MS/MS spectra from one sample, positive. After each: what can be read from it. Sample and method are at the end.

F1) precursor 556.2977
70.0654 39 C4H8N+
72.0811 26 C4H10N+
74.0603 11 C3H8NO+
84.0809 6 C5H10N+
86.0966 9 C5H12N+
116.0707 19 C5H10NO2+
209.0926 10 C10H13N2O3+
213.1234 100 C10H17N2O3+
214.1267 11
227.1025 14 C10H15N2O4+
Result: Likely formula C25H41N5O9 ([M+H]+, ion C25H42N5O9+). Estimated probability 0.99. Elutes at 125 s.
Possible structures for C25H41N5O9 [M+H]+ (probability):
- CC(=O)NC(C(=O)NC(C(=O)NC(C(=O)N1CCCC1C(=O)N1CCCC1C(=O)O)C(C)C)C(C)O)C(C)O (in silico) 0.20
- not listed 0.80

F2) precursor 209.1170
71.0494 20 C4H7O+
107.0855 30 C8H11+
121.0648 30 C8H9O+ (loss of C4H8O2)
121.1012 22 C9H13+ (loss of C3H4O3)
131.0855 100 C10H11+ (loss of C2H6O3)
145.1012 39 C11H13+ (loss of CH2O2 + H2O)
149.0962 79 C10H13O+ (loss of C2H4O2)
163.1118 30 C11H15O+ (loss of CH2O2)
191.1066 38 C12H15O2+ (loss of H2O)
209.1172 55 precursor
Result: The ion is C12H17O3+. Estimated probability 1.00. Elutes at 126 s.

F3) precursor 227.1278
85.0649 100 C5H9O+
121.1011 14
131.0855 48 C10H11+ (loss of C2H8O4)
145.1012 22 C11H13+ (loss of CH6O4)
149.0961 53 C10H13O+ (loss of C2H6O3)
163.1118 22 C11H15O+ (loss of CH2O2 + H2O)
167.1067 32 C10H15O2+ (loss of C2H4O2)
191.1066 57 C12H15O2+ (loss of 2 H2O)
209.1172 47 C12H17O3+ (loss of H2O)
227.1276 20 precursor
Result: Formula C12H18O4, ion [M+H]+. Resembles 12-hydroxyjasmonic acid (O=C(O)CC1CCC(=O)C1CC=CCCO) but not peak for peak; possibly an isomer. Elutes at 126 s.

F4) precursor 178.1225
58.0656 22 C3H8N+
91.0542 12 C7H7+ (loss of C4H9NO)
117.0335 8
119.0492 50 C8H7O+ (loss of C3H9N)
119.0854 3 C9H11+ (loss of C2H5NO)
120.0525 4
145.0284 23
146.0317 4
149.0597 3
178.1226 100 precursor
Result: The ion is C11H16NO+. Estimated probability 1.00. Elutes at 133 s.
Possible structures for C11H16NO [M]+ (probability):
- (2-formylphenyl)methyl-trimethylazanium, C[N+](C)(C)Cc1ccccc1C=O 0.16
- trimethyl(phenacyl)azanium, C[N+](C)(C)CC(=O)c1ccccc1 0.09
- (3-formylphenyl)methyl-trimethylazanium, C[N+](C)(C)Cc1cccc(C=O)c1 0.06
- not listed 0.69

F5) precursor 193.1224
58.0657 22
91.0543 17 C7H7+
105.0699 15 C8H9+ (loss of C4H8O2)
123.0440 13 C7H7O2+ (loss of C5H10)
133.0649 13 C9H9O+ (loss of C3H8O)
133.1012 100 C10H13+ (loss of C2H4O2)
135.0440 59 C8H7O2+ (loss of C4H10)
149.0599 19 C9H9O2+ (loss of C3H8)
175.1115 15 C12H15O+ (loss of H2O)
193.1222 18 precursor
Result: The ion is C12H17O2+. May be an in-source fragment. Estimated probability 1.00. Elutes at 140 s.

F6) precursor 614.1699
70.0655 21
84.0809 8
86.0966 13
116.0707 12
119.0490 9 C8H7O+
147.0439 13 C9H7O2+
175.0390 45 C10H7O3+
181.0497 35 C9H9O4+
207.0653 100 C11H11O4+
208.0685 11
Result: The ion is C26H32NO16+. Estimated probability 0.94. Elutes at 146 s.

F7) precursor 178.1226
58.0656 22 C3H8N+
89.0385 2 C7H5+ (loss of C4H11NO)
91.0542 12 C7H7+ (loss of C4H9NO)
117.0335 8
119.0492 48 C8H7O+ (loss of C3H9N)
120.0524 4
145.0284 22
146.0318 3
149.0598 3
178.1226 100 precursor
Result: The ion is C11H16NO+. Estimated probability 1.00. Elutes at 146 s.
Possible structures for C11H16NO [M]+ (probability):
- (2-formylphenyl)methyl-trimethylazanium, C[N+](C)(C)Cc1ccccc1C=O 0.16
- trimethyl(phenacyl)azanium, C[N+](C)(C)CC(=O)c1ccccc1 0.09
- (3-formylphenyl)methyl-trimethylazanium, C[N+](C)(C)Cc1cccc(C=O)c1 0.06
- not listed 0.69

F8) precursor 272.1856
60.0812 11 C3H10N+
83.0858 10 C6H11+
84.0810 5 C5H10N+
85.0285 100 C4H5O2+
86.0966 5 C5H12N+
111.0806 6 C7H11O+
213.1122 14 C11H17O4+ (loss of C3H9N)
272.1861 37 precursor
Result: Fragments are those of a acylcarnitine. Mass fits CAR 7:1, C14H25NO4, as [M+H]+. Elutes at 147 s.

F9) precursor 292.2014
72.0811 45 C4H10N+
147.0440 35 C9H7O2+
204.1020 100 C12H14NO2+ (loss of C4H12N2)
205.1053 14
221.1287 13 C12H17N2O2+ (loss of C4H9N)
275.1750 26 C16H23N2O2+ (loss of NH3)
276.1781 5
292.2014 42 precursor
Result: Level 3: related to the [M+H]+ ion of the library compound, NCCCCNCCCNC(=O)C=Cc1ccccc1, with +O (+15.9949 Da). 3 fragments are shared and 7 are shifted. Formula C16H25N3O2, [M+H]+. Probably an extra oxygen (hydroxylated or oxidized form); the site is not known. Elutes at 150 s.

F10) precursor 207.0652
84.9598 16
91.0543 30 C7H7+
119.0492 71 C8H7O+ (loss of C3H4O3)
147.0440 64 C9H7O2+ (loss of C2H4O2)
148.0474 8
162.0909 9
175.0390 100 C10H7O3+ (loss of CH4O)
176.0425 13
192.0415 13 C10H8O4+•
207.0653 46 precursor
Result: The ion is C11H11O4+. Estimated probability 1.00. Elutes at 153 s.

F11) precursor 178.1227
58.0656 20 C3H8N+
91.0543 13 C7H7+ (loss of C4H9NO)
117.0335 4
119.0492 51 C8H7O+ (loss of C3H9N)
120.0525 4
145.0284 11
146.0319 2
147.0439 2
149.0595 2
178.1226 100 precursor
Result: The ion is C11H16NO+. Estimated probability 1.00. Elutes at 157 s.
Possible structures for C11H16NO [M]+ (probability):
- (2-formylphenyl)methyl-trimethylazanium, C[N+](C)(C)Cc1ccccc1C=O 0.16
- trimethyl(phenacyl)azanium, C[N+](C)(C)CC(=O)c1ccccc1 0.09
- (3-formylphenyl)methyl-trimethylazanium, C[N+](C)(C)Cc1cccc(C=O)c1 0.06
- not listed 0.69

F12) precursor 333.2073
85.0285 32 C4H5O2+
95.0855 18 C7H11+
241.1952 27 C18H25+ (loss of C2H4O4)
251.1800 22 C19H23+ (loss of CH6O4)
269.1896 100 C19H25O+ (loss of CH2O2 + H2O)
270.1928 21
272.0997 20
287.2001 65 C19H27O2+ (loss of CH2O2)
315.1952 50 C20H27O3+ (loss of H2O)
333.2068 22 precursor
Result: The ion is C20H29O4+. Estimated probability 1.00. Elutes at 162 s.

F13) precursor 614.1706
119.0492 9 C8H7O+
147.0442 12 C9H7O2+
175.0391 42 C10H7O3+
176.0423 5
181.0496 7 C9H9O4+
207.0654 100 C11H11O4+
208.0688 11
Result: The ion is C26H32NO16+. Estimated probability 0.94. Elutes at 167 s.

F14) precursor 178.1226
58.0656 20 C3H8N+
91.0543 12 C7H7+ (loss of C4H9NO)
117.0335 3
119.0492 47 C8H7O+ (loss of C3H9N)
120.0525 4
145.0284 8
178.1226 100 precursor
Result: The ion is C11H16NO+. Estimated probability 1.00. Elutes at 168 s.
Possible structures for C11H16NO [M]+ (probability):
- (3-formylphenyl)methyl-trimethylazanium, C[N+](C)(C)Cc1cccc(C=O)c1 0.34
- (2-formylphenyl)methyl-trimethylazanium, C[N+](C)(C)Cc1ccccc1C=O 0.27
- trimethyl(phenacyl)azanium, C[N+](C)(C)CC(=O)c1ccccc1 0.16
- (4-formylphenyl)methyl-trimethylazanium, C[N+](C)(C)Cc1ccc(C=O)cc1 0.04
- not listed 0.19

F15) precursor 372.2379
60.0813 17 C3H10N+
69.0339 93 C4H5O+
81.0701 16 C6H9+
83.0857 23 C6H11+
85.0286 45 C4H5O2+
177.0546 23 C10H9O3+
193.0497 26 C10H9O4+
312.0619 29
337.0708 51
372.2412 100 precursor
Result: CAR 12:2;O2, C19H33NO6, [M+H]+; acylcarnitine by its class-specific fragments. Elutes at 170 s.

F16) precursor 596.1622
145.0284 30 C9H5O2+
151.0390 12 C8H7O3+
177.0547 100 C10H9O3+
178.0581 10
Result: The ion is C26H30NO15+. Estimated probability 0.96. Elutes at 170 s.

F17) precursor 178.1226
58.0656 21 C3H8N+
91.0543 13 C7H7+ (loss of C4H9NO)
117.0336 2
119.0492 48 C8H7O+ (loss of C3H9N)
120.0524 4
145.0284 7
178.1227 100 precursor
Result: The ion is C11H16NO+. Likely class: Benzene and substituted derivatives. Estimated probability 1.00. Elutes at 178 s.
Possible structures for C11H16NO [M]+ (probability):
- (3-formylphenyl)methyl-trimethylazanium, C[N+](C)(C)Cc1cccc(C=O)c1 0.34
- (2-formylphenyl)methyl-trimethylazanium, C[N+](C)(C)Cc1ccccc1C=O 0.27
- trimethyl(phenacyl)azanium, C[N+](C)(C)CC(=O)c1ccccc1 0.16
- (4-formylphenyl)methyl-trimethylazanium, C[N+](C)(C)Cc1ccc(C=O)cc1 0.04
- not listed 0.19

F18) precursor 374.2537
60.0813 15 C3H10N+
69.0703 10 C5H9+
85.0286 27 C4H5O2+
93.0700 11 C7H9+
97.0649 11 C6H9O+
107.0857 12 C8H11+
135.1169 46 C10H15+
153.1275 20 C10H17O+
297.1691 15 C16H25O5+ (loss of C3H11NO)
374.2541 100 precursor
Result: Lipid: CAR 12:1;O2 (C19H35NO6, [M+H]+). Elutes at 181 s.

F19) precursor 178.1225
58.0656 20 C3H8N+
91.0543 12 C7H7+ (loss of C4H9NO)
119.0492 49 C8H7O+ (loss of C3H9N)
120.0525 4
178.1227 100 precursor
Result: The ion is C11H16NO+. Estimated probability 1.00. Elutes at 190 s.
Possible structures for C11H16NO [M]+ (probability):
- (3-formylphenyl)methyl-trimethylazanium, C[N+](C)(C)Cc1cccc(C=O)c1 0.34
- (2-formylphenyl)methyl-trimethylazanium, C[N+](C)(C)Cc1ccccc1C=O 0.27
- trimethyl(phenacyl)azanium, C[N+](C)(C)CC(=O)c1ccccc1 0.16
- (4-formylphenyl)methyl-trimethylazanium, C[N+](C)(C)Cc1ccc(C=O)cc1 0.04
- not listed 0.19

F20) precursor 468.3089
81.0701 6 C6H9+
84.0810 5 C5H10N+
95.0604 8 C5H7N2+
110.0714 53 C5H8N3+
112.0869 6 C5H10N3+
156.0770 30 C6H10N3O2+
421.2891 7
422.3014 19 C23H40N3O4+ (loss of CH2O2)
423.3029 6
468.3066 100 precursor
Result: Likely formula C24H41N3O6 ([M+H]+, ion C24H42N3O6+). Estimated probability 0.91. Elutes at 194 s.

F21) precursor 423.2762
81.0701 54 C6H9+
95.0856 71 C7H11+
107.0855 39 C8H11+
109.1013 48 C8H13+
119.0857 38 C9H11+
145.1013 36 C11H13+
147.0447 37 C9H7O2+
323.2345 45
351.2317 100 C24H31O2+ (loss of H8O4)
369.2431 93 C24H33O3+ (loss of 3 H2O)
Result: Likely formula C24H38O6 ([M+H]+, ion C24H39O6+). Likely class: Steroids and steroid derivatives. Estimated probability 0.91. Elutes at 195 s.

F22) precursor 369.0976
175.0391 20 C10H7O3+
205.0494 19 C11H9O4+
308.0676 46 C18H12O5+•
309.0731 15
323.0913 55 C19H15O5+ (loss of CH2O2)
325.1067 17 C19H17O5+ (loss of CO2)
326.0782 45 C18H14O6+•
351.0865 100 C20H15O6+ (loss of H2O)
352.0900 24
369.0980 28 precursor
Result: The ion is C20H17O7+. Estimated probability 1.00. Elutes at 196 s.

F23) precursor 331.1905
85.0286 21 C4H5O2+
95.0856 9 C7H11+
209.1327 13 C16H17+
211.1119 48 C15H15O+
249.1637 10 C19H21+ (loss of CH6O4)
267.1742 100 C19H23O+ (loss of CH2O2 + H2O)
268.1773 22
285.1846 38 C19H25O2+ (loss of CH2O2)
286.1873 9
331.1895 13 precursor
Result: The ion is C20H27O4+. Likely class: Prenol lipids. Estimated probability 1.00. Elutes at 196 s.

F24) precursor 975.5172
85.0286 81 C4H5O2+
91.0389 42 C3H7O3+
95.0858 48 C7H11+
127.0390 51 C6H7O3+
141.0182 100 C6H5O4+
145.0495 60 C6H9O4+
163.0603 58 C6H11O5+
421.3471 54 C30H45O+
439.3557 67 C30H47O2+
457.3679 64 C30H49O3+
Result: The ion is C48H79O20+. Estimated probability 1.00. Elutes at 198 s.

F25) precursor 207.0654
84.9599 28
91.0543 29 C7H7+
119.0493 69 C8H7O+ (loss of C3H4O3)
143.9970 12
147.0442 67 C9H7O2+ (loss of C2H4O2)
165.1137 9
175.0392 100 C10H7O3+ (loss of CH4O)
176.0426 12
179.0704 8 C10H11O3+ (loss of CO)
207.0654 36 precursor
Result: The ion is C11H11O4+. May be an in-source fragment. Estimated probability 1.00. Elutes at 203 s.

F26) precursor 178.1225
58.0656 21 C3H8N+
91.0543 12 C7H7+ (loss of C4H9NO)
119.0492 51 C8H7O+ (loss of C3H9N)
120.0525 6
178.1227 100 precursor
Result: The ion is C11H16NO+. Likely class: Benzene and substituted derivatives. Estimated probability 1.00. Elutes at 212 s.
Possible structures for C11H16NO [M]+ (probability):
- (3-formylphenyl)methyl-trimethylazanium, C[N+](C)(C)Cc1cccc(C=O)c1 0.34
- (2-formylphenyl)methyl-trimethylazanium, C[N+](C)(C)Cc1ccccc1C=O 0.27
- trimethyl(phenacyl)azanium, C[N+](C)(C)CC(=O)c1ccccc1 0.16
- (4-formylphenyl)methyl-trimethylazanium, C[N+](C)(C)Cc1ccc(C=O)cc1 0.04
- not listed 0.19

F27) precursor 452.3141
57.0704 5 C4H9+
83.0858 5 C6H11+
95.0604 6 C5H7N2+
95.0856 4 C7H11+
110.0714 49 C5H8N3+
112.0870 6 C5H10N3+
156.0769 30 C6H10N3O2+
406.3066 21
407.3100 6
452.3121 100 precursor
Result: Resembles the [M+H-H2O]+ spectrum of His-CA (CC(CCC(=O)NC(Cc1c[nH]cn1)C(=O)O)C1CCC2C3C(O)CC4CC(O)CCC4(C)C3CC(O)C12C, m/z 528.3432); the precursor differs by -C6H4. 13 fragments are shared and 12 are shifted. Ion formula C24H42N3O5+. The formula is firmer than the structure. Elutes at 215 s.

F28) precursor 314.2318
60.0813 12 C3H10N+
81.0701 5 C6H9+
85.0286 100 C4H5O2+
86.0319 4
95.0856 6 C7H11+
135.1168 6 C10H15+
255.1590 8 C14H23O4+ (loss of C3H9N)
279.2315 9
314.2320 38 precursor
Result: Fragments are those of a acylcarnitine. Mass fits CAR 10:1, C17H31NO4, as [M+H]+. Elutes at 225 s.

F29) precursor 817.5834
107.0855 7 C8H11+
147.1170 7 C11H15+
159.1169 6 C12H15+
161.1327 6 C12H17+
247.1693 12 C16H23O2+
261.1846 12 C17H25O2+
355.2635 47 C24H35O2+
356.2668 10
373.2740 100 C24H37O3+
374.2773 23
Result: The ion is C48H81O10+. Estimated probability 1.00. Elutes at 227 s.
Possible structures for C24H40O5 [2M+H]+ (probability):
- cholic acid, CC(CCC(=O)O)C1CCC2C3C(O)CC4CC(O)CCC4(C)C3CC(O)C12C 0.30
- not listed 0.70

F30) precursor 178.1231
58.0657 21 C3H8N+
91.0543 12 C7H7+ (loss of C4H9NO)
119.0493 48 C8H7O+ (loss of C3H9N)
120.0526 4
178.1228 100 precursor
Result: The ion is C11H16NO+. Estimated probability 1.00. Elutes at 232 s.
Possible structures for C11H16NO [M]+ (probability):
- (3-formylphenyl)methyl-trimethylazanium, C[N+](C)(C)Cc1cccc(C=O)c1 0.34
- (2-formylphenyl)methyl-trimethylazanium, C[N+](C)(C)Cc1ccccc1C=O 0.27
- trimethyl(phenacyl)azanium, C[N+](C)(C)CC(=O)c1ccccc1 0.16
- (4-formylphenyl)methyl-trimethylazanium, C[N+](C)(C)Cc1ccc(C=O)cc1 0.04
- not listed 0.19

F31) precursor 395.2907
67.0547 11 C5H7+
70.0655 100 C4H8N+
81.0701 11 C6H9+
87.0918 48 C4H11N2+
88.0758 15 C4H10NO+
330.2427 20 C21H32NO2+ (loss of CH7NO2)
359.2696 34 C22H35N2O2+ (loss of 2 H2O)
377.2802 47 C22H37N2O3+ (loss of H2O)
378.2840 13
395.2899 22 precursor
Result: Likely formula C22H38N2O4 ([M+H]+, ion C22H39N2O4+). Estimated probability 0.84. Elutes at 232 s.

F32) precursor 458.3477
60.0813 21 C3H10N+
67.0546 12 C5H7+
81.0701 21 C6H9+
85.0286 85 C4H5O2+
95.0856 21 C7H11+
109.1013 14 C8H13+
121.1013 9 C9H13+
144.1019 7 C7H14NO2+
279.2316 7 C18H31O2+
458.3485 100 precursor
Result: Fragments are those of a acylcarnitine. Mass fits CAR 18:1;O2, C25H47NO6, as [M+H]+. Elutes at 232 s.

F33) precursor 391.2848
147.1170 17 C11H15+
149.0235 32 C8H5O3+
159.1170 27 C12H15+
161.1326 21 C12H17+
277.1067 33
292.1302 20
337.2525 43 C24H33O+ (loss of 3 H2O)
355.2635 100 C24H35O2+ (loss of 2 H2O)
356.2666 32
373.2742 17 C24H37O3+ (loss of H2O)
Result: The ion is C24H39O4+. Likely class: Steroids and steroid derivatives. Estimated probability 0.99. Elutes at 233 s.
Possible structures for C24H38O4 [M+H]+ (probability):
- 3beta,7beta-Dihydroxychol-5-en-24-oic Acid, CC(CCC(=O)O)C1CCC2C3C(O)C=C4CC(O)CCC4(C)C3CCC12C 0.18
- 3beta,6beta-Dihydroxychol-4-en-24-oic Acid, CC(CCC(=O)O)C1CCC2C3CC(O)C4=CC(O)CCC4(C)C3CCC12C 0.17
- 3beta-Hydroxy-11-oxo-5beta-cholan-24-oic Acid, CC(CCC(=O)O)C1CCC2C3CCC4CC(O)CCC4(C)C3C(=O)CC12C 0.05
- 1alpha-Hydroxy-3-oxo-5beta-cholan-24-oic Acid, CC(CCC(=O)O)C1CCC2C3CCC4CC(=O)CC(O)C4(C)C3CCC12C 0.05
- not listed 0.55

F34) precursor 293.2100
67.0546 36 C5H7+
81.0700 57 C6H9+
93.0700 50 C7H9+
95.0492 62 C6H7O+
95.0855 55 C7H11+
107.0853 53 C8H11+
121.1013 38 C9H13+
151.1120 100 C10H15O+
275.2003 78 C18H27O2+ (loss of H2O)
293.2101 95 precursor
Result: The ion is C18H29O3+. Estimated probability 1.00. Elutes at 235 s.

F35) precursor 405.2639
81.0702 20 C6H9+
95.0855 24 C7H11+
107.0857 14 C8H11+
243.1378 21 C16H19O2+
351.2319 33 C24H31O2+ (loss of 3 H2O)
353.2466 16
369.2425 44 C24H33O3+ (loss of 2 H2O)
387.2531 100 C24H35O4+ (loss of H2O)
388.2562 30
405.2664 23 precursor
Result: The ion is C24H37O5+. Likely class: Steroids and steroid derivatives. Estimated probability 0.99. Elutes at 236 s.

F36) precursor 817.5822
147.1169 12 C11H15+
159.1170 29 C12H15+
161.1326 11 C12H17+
173.1327 10 C13H17+
337.2524 19 C24H33O+
355.2635 100 C24H35O2+
356.2668 23
373.2740 66 C24H37O3+
374.2773 14
391.2845 18 C24H39O4+
Result: The ion is C48H81O10+. Estimated probability 1.00. Elutes at 243 s.
Possible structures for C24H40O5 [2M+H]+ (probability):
- Muricholic acid, CC(CCC(=O)O)C1CCC2C3C(O)C(O)C4CC(O)CCC4(C)C3CCC12C 0.30
- not listed 0.70

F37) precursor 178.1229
58.0656 21 C3H8N+
91.0543 12 C7H7+ (loss of C4H9NO)
119.0492 48 C8H7O+ (loss of C3H9N)
120.0525 4
178.1227 100 precursor
Result: The ion is C11H16NO+. Estimated probability 1.00. Elutes at 247 s.
Possible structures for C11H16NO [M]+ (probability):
- (3-formylphenyl)methyl-trimethylazanium, C[N+](C)(C)Cc1cccc(C=O)c1 0.34
- (2-formylphenyl)methyl-trimethylazanium, C[N+](C)(C)Cc1ccccc1C=O 0.27
- trimethyl(phenacyl)azanium, C[N+](C)(C)CC(=O)c1ccccc1 0.16
- (4-formylphenyl)methyl-trimethylazanium, C[N+](C)(C)Cc1ccc(C=O)cc1 0.04
- not listed 0.19

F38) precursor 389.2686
60.0813 11
85.0286 100 C4H5O2+
95.0856 10 C7H11+
147.1171 10 C11H15+
159.1169 10 C12H15+
197.1324 16 C15H17+
335.2368 23 C24H31O+ (loss of 3 H2O)
353.2477 43 C24H33O2+ (loss of 2 H2O)
354.2511 14
371.2582 31 C24H35O3+ (loss of H2O)
Result: The ion is C24H37O4+. Estimated probability 1.00. Elutes at 251 s.

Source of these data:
Source: Mus musculus
MS platform: Q Exactive
Study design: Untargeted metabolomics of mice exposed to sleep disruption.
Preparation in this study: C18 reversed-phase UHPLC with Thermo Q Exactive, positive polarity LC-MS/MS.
Strain: C57BL/6N
Treatment: sleep disruption (group not specified)
Method: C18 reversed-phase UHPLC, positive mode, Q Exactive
Title: ONR MouseStudy
Accession: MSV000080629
